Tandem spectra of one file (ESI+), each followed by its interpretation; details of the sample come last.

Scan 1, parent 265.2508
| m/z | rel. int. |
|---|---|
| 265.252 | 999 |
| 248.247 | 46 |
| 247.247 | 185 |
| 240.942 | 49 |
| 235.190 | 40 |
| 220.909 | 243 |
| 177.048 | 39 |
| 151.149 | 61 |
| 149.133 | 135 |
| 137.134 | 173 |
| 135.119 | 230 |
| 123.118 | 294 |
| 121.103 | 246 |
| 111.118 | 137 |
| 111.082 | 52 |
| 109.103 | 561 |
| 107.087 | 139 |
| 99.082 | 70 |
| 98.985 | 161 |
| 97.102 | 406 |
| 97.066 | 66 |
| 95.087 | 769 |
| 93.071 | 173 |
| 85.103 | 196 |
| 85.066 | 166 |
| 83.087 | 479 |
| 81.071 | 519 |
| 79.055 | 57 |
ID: Ion formula C18H33O+; adduct and structure open. (p = 1.00). Observed at 8.1 min.
Peak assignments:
- m/z 265.252 C18H33O+ (precursor)
- m/z 151.149 C11H19+
- m/z 149.133 C11H17+
- m/z 137.134 C10H17+
- m/z 135.119 C10H15+
- m/z 123.118 C9H15+
- m/z 121.103 C9H13+
- m/z 111.118 C8H15+
- m/z 111.082 C7H11O+
- m/z 109.103 C8H13+
- m/z 107.087 C8H11+
- m/z 99.082 C6H11O+
- m/z 97.102 C7H13+
- m/z 97.066 C6H9O+
- m/z 95.087 C7H11+
- m/z 93.071 C7H9+
- m/z 85.103 C6H13+
- m/z 85.066 C5H9O+
- m/z 83.087 C6H11+
- m/z 81.071 C6H9+
- m/z 79.055 C6H7+

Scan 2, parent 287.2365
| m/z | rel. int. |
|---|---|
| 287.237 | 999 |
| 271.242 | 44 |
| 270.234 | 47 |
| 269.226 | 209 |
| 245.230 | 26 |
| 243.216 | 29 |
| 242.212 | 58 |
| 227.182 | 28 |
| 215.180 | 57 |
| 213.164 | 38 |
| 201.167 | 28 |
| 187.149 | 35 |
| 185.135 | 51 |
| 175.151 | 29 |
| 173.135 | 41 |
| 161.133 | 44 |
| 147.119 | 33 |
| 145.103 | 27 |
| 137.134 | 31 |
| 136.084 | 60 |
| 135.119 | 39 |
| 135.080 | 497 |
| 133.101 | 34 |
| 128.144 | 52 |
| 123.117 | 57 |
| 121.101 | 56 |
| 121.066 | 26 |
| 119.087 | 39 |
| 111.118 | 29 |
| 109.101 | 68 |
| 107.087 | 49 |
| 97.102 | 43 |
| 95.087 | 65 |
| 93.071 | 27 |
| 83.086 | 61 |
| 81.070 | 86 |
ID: Ion formula C20H31O+; adduct and structure open. (p = 1.00). Observed at 8.1 min.
Peak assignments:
- m/z 287.237 C20H31O+ (precursor)
- m/z 269.226 C20H29+ (loss of H2O)
- m/z 227.182 C17H23+ (loss of C3H8O)
- m/z 215.180 C16H23+ (loss of C4H8O)
- m/z 213.164 C16H21+ (loss of C4H10O)
- m/z 187.149 C14H19+
- m/z 161.133 C12H17+
- m/z 147.119 C11H15+
- m/z 145.103 C11H13+
- m/z 137.134 C10H17+
- m/z 135.119 C10H15+
- m/z 135.080 C9H11O+
- m/z 133.101 C10H13+
- m/z 123.117 C9H15+
- m/z 121.101 C9H13+
- m/z 121.066 C8H9O+
- m/z 119.087 C9H11+
- m/z 111.118 C8H15+
- m/z 109.101 C8H13+
- m/z 107.087 C8H11+
- m/z 97.102 C7H13+
- m/z 95.087 C7H11+
- m/z 93.071 C7H9+
- m/z 83.086 C6H11+
- m/z 81.070 C6H9+

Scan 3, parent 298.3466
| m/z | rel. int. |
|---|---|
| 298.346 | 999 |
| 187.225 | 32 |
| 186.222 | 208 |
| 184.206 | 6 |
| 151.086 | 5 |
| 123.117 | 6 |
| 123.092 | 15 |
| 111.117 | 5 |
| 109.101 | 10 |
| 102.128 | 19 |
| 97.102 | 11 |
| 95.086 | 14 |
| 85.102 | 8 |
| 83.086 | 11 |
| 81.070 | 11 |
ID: Ion formula C20H44N+; adduct and structure open. Likely class: Organonitrogen compounds. (p = 0.97). Observed at 8.2 min.
Peak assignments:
- m/z 298.346 C20H44N+ (precursor)
- m/z 186.222 C12H28N+
- m/z 102.128 C6H16N+
- m/z 97.102 C7H13+
- m/z 83.086 C6H11+

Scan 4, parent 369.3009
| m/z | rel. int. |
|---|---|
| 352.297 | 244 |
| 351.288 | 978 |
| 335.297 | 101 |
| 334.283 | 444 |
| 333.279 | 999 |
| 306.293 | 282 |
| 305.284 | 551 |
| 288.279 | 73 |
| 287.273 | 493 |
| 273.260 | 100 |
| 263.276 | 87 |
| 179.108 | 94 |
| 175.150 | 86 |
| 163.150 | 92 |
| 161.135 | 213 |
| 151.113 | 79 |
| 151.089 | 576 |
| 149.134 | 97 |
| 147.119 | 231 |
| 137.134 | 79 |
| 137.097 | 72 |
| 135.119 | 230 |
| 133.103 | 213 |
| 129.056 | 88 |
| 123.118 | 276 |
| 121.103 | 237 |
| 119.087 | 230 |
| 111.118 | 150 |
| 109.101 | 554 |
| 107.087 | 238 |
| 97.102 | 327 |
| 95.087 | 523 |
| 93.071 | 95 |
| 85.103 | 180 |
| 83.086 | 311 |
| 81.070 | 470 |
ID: Ion formula C22H41O4+; adduct and structure open. (p = 0.99). Observed at 8.2 min.
Peak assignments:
- m/z 351.288 C22H39O3+ (loss of H2O)
- m/z 333.279 C22H37O2+ (loss of 2 H2O)
- m/z 305.284 C21H37O+ (loss of CH2O2 + H2O)
- m/z 287.273 C21H35+ (loss of CH6O4)
- m/z 273.260 C20H33+ (loss of C2H8O4)
- m/z 263.276 C19H35+
- m/z 179.108 C11H15O2+
- m/z 175.150 C13H19+
- m/z 163.150 C12H19+
- m/z 151.113 C10H15O+
- m/z 149.134 C11H17+
- m/z 147.119 C11H15+
- m/z 137.134 C10H17+
- m/z 137.097 C9H13O+
- m/z 135.119 C10H15+
- m/z 133.103 C10H13+
- m/z 129.056 C6H9O3+
- m/z 123.118 C9H15+
- m/z 121.103 C9H13+
- m/z 119.087 C9H11+
- m/z 111.118 C8H15+
- m/z 109.101 C8H13+
- m/z 107.087 C8H11+
- m/z 97.102 C7H13+
- m/z 95.087 C7H11+
- m/z 93.071 C7H9+
- m/z 85.103 C6H13+
- m/z 83.086 C6H11+
- m/z 81.070 C6H9+

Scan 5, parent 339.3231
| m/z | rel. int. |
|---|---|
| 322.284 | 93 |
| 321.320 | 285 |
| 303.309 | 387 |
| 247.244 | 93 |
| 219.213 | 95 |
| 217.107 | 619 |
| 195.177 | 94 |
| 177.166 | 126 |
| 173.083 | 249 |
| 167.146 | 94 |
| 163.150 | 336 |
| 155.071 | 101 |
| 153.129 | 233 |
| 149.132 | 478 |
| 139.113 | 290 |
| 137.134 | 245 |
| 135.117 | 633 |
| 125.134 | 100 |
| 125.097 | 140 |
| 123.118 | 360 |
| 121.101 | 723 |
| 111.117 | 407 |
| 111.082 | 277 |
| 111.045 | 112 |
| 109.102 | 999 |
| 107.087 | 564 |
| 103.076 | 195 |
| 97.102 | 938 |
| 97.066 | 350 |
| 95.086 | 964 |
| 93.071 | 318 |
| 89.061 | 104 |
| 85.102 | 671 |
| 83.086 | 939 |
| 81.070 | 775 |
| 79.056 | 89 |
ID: Ion C22H43O2+, likely [M+H]+ of C22H42O2; structure open. (p = 0.73). Observed at 8.2 min.
Peak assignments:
- m/z 195.177 C13H23O+
- m/z 177.166 C13H21+
- m/z 163.150 C12H19+
- m/z 153.129 C10H17O+
- m/z 149.132 C11H17+
- m/z 139.113 C9H15O+
- m/z 137.134 C10H17+
- m/z 135.117 C10H15+
- m/z 125.134 C9H17+
- m/z 125.097 C8H13O+
- m/z 123.118 C9H15+
- m/z 121.101 C9H13+
- m/z 111.117 C8H15+
- m/z 111.082 C7H11O+
- m/z 109.102 C8H13+
- m/z 107.087 C8H11+
- m/z 103.076 C5H11O2+
- m/z 97.102 C7H13+
- m/z 97.066 C6H9O+
- m/z 95.086 C7H11+
- m/z 93.071 C7H9+
- m/z 85.102 C6H13+
- m/z 83.086 C6H11+
- m/z 81.070 C6H9+
- m/z 79.056 C6H7+

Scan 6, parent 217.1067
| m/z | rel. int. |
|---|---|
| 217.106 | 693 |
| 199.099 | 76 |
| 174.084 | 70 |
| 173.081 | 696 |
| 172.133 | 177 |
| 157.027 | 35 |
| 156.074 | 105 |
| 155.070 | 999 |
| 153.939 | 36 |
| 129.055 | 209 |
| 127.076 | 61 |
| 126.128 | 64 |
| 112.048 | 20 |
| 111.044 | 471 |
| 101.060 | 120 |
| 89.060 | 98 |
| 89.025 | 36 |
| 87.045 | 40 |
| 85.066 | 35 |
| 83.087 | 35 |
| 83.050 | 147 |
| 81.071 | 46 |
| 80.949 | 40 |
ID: Ion formula C10H17O5+; adduct and structure open. (p = 0.99). Observed at 8.2 min.
Peak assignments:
- m/z 217.106 C10H17O5+ (precursor)
- m/z 173.081 C8H13O4+ (loss of C2H4O)
- m/z 155.070 C8H11O3+ (loss of C2H6O2)
- m/z 129.055 C6H9O3+ (loss of C4H8O2)
- m/z 127.076 C7H11O2+ (loss of C3H6O3)
- m/z 111.044 C6H7O2+
- m/z 101.060 C5H9O2+
- m/z 89.060 C4H9O2+
- m/z 87.045 C4H7O2+
- m/z 83.050 C5H7O+
- m/z 81.071 C6H9+

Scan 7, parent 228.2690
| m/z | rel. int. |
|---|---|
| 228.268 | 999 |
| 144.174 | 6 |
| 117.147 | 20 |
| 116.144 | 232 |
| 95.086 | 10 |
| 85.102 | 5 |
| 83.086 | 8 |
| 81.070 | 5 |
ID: Ion formula C15H34N+; adduct and structure open. Likely class: Organonitrogen compounds. (p = 0.98). Observed at 8.2 min.
Peak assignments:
- m/z 228.268 C15H34N+ (precursor)
- m/z 116.144 C7H18N+

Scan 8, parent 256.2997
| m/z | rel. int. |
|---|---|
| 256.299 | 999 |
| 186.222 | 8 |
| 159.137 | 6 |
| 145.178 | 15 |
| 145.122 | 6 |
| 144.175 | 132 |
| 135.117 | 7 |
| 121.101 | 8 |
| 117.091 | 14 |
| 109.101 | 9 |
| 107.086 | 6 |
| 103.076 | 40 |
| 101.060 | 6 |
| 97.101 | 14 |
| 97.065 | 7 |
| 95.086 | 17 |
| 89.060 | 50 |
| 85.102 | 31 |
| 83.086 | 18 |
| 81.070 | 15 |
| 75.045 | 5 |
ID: Ion formula C17H38N+; adduct and structure open. (p = 1.00). Observed at 8.2 min.
Peak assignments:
- m/z 256.299 C17H38N+ (precursor)
- m/z 186.222 C12H28N+ (loss of C5H10)
- m/z 144.175 C9H22N+
- m/z 97.101 C7H13+
- m/z 85.102 C6H13+
- m/z 83.086 C6H11+

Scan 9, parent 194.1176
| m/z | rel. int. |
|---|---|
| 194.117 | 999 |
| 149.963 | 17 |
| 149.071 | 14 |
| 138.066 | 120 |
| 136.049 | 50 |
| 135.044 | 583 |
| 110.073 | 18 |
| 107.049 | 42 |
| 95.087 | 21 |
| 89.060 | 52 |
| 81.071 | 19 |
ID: Ion formula C11H16NO2+; adduct and structure open. (p = 0.99). Observed at 8.2 min.
Peak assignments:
- m/z 194.117 C11H16NO2+ (precursor)
- m/z 135.044 C8H7O2+ (loss of C3H9N)
- m/z 107.049 C7H7O+ (loss of C4H9NO)

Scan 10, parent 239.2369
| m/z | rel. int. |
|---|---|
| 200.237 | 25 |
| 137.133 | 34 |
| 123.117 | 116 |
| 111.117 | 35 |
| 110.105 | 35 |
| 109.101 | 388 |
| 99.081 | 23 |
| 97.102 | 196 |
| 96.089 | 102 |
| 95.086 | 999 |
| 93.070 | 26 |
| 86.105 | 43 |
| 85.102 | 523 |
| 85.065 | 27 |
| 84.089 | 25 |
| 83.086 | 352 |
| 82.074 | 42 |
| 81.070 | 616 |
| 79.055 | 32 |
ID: Ion formula C16H31O+; adduct and structure open. Likely class: Fatty Acyls. (p = 1.00). Observed at 8.3 min.
Peak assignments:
- m/z 123.117 C9H15+
- m/z 109.101 C8H13+
- m/z 97.102 C7H13+
- m/z 95.086 C7H11+
- m/z 85.102 C6H13+
- m/z 83.086 C6H11+
- m/z 81.070 C6H9+

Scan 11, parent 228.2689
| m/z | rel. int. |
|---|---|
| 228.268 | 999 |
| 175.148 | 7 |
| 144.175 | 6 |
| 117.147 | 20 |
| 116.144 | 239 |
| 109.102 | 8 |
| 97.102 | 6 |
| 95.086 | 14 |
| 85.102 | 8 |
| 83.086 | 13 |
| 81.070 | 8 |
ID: Ion formula C15H34N+; adduct and structure open. (p = 0.98). Observed at 8.3 min.
Peak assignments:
- m/z 228.268 C15H34N+ (precursor)
- m/z 116.144 C7H18N+
- m/z 83.086 C6H11+

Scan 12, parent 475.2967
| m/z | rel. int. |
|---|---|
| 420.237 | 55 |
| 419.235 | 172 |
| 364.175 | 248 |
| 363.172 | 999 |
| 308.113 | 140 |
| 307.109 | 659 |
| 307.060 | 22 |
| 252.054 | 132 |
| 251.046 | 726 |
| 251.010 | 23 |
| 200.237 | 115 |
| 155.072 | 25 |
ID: Ion C28H44O4P+, likely [M+H]+ of C28H43O4P; structure open. Likely class: Organic phosphoric acids and derivatives. (p = 0.90). Observed at 8.3 min.
Peak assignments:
- m/z 419.235 C24H36O4P+ (loss of C4H8)
- m/z 363.172 C20H28O4P+
- m/z 307.109 C16H20O4P+
- m/z 251.046 C12H12O4P+
Chance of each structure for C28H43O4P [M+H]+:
- bis(2,4-ditert-butylphenyl) hydrogen phosphate, CC(C)(C)c1ccc(OP(=O)(O)Oc2ccc(C(C)(C)C)cc2C(C)(C)C)c(C(C)(C)C)c1: 0.30
- bis(2,6-ditert-butylphenyl) hydrogen phosphate, CC(C)(C)c1cccc(C(C)(C)C)c1OP(=O)(O)Oc1c(C(C)(C)C)cccc1C(C)(C)C: 0.07
- CC(C)(C)CC(C)(C)c1ccc(OP(=O)(O)Oc2ccc(C(C)(C)CC(C)(C)C)cc2)cc1: 0.04
- bis(3,5-ditert-butylphenyl) hydrogen phosphate, CC(C)(C)c1cc(OP(=O)(O)Oc2cc(C(C)(C)C)cc(C(C)(C)C)c2)cc(C(C)(C)C)c1: 0.03
- not listed: 0.56

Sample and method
Organism: Homo sapiens
Mass spectrometer: Q Exactive
Preparation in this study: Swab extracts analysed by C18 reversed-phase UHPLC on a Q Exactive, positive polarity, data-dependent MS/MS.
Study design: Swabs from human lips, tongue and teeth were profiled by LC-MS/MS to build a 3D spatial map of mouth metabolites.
Method: C18 RP-UHPLC, Q Exactive, positive mode
Material: mouth swab
Title: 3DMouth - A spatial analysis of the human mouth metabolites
